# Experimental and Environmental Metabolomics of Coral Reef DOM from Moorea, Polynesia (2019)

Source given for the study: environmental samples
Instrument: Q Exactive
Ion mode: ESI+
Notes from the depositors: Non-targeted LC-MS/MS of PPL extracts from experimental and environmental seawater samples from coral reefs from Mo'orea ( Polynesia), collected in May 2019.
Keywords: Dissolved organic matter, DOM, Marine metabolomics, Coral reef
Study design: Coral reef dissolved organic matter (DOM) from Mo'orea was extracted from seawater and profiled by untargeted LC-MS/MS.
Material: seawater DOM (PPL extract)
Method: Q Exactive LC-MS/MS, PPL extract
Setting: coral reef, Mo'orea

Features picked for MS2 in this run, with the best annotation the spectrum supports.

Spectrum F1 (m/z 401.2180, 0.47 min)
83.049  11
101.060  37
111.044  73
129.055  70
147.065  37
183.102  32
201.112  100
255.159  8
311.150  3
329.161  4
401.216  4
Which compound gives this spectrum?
Assigned ions: 201.112 C10H17O4+, 129.055 C6H9O3+, 111.044 C6H7O2+. Ion formula C20H33O8+; adduct and structure open. (p = 1.00)

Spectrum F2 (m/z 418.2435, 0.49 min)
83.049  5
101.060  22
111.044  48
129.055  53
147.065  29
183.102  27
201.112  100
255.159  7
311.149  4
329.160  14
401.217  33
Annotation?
The precursor loses H3N (ammonia) to 401.217. Level 3: C20H32O8 | [M+NH4]+ | (AA-BD)2 cylic or isomer | O1CCCCOC(=O)CCCCC(=O)OCCCCOC(=O)CCCCC1=O

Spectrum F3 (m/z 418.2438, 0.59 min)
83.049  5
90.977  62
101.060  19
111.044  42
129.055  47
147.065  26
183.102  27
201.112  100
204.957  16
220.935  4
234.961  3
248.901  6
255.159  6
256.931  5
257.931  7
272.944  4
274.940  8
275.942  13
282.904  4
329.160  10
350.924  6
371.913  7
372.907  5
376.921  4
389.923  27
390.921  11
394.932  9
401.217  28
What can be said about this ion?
Peaks explained: 201.112 C10H17O4+, 129.055 C6H9O3+, 111.044 C6H7O2+. Ion formula C20H36NO8+; adduct and structure open. (p = 1.00)

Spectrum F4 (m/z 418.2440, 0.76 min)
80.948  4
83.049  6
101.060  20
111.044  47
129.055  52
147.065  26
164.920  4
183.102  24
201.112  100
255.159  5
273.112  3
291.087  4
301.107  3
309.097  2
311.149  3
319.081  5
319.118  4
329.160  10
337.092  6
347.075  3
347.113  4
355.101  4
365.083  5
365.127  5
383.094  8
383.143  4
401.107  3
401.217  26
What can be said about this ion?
Assigned ions: 201.112 C10H17O4+, 129.055 C6H9O3+, 111.044 C6H7O2+. Ion formula C20H36NO8+; adduct and structure open. (p = 1.00)

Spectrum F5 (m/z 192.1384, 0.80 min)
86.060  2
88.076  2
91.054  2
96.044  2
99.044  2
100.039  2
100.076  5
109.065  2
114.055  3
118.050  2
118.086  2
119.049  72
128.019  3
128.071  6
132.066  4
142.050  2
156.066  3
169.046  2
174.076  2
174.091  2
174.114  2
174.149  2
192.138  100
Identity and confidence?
Assigned ions: 119.049 C8H7O+, 100.076 C5H10NO+. Ion formula C12H18NO+; adduct and structure open. (p = 1.00)
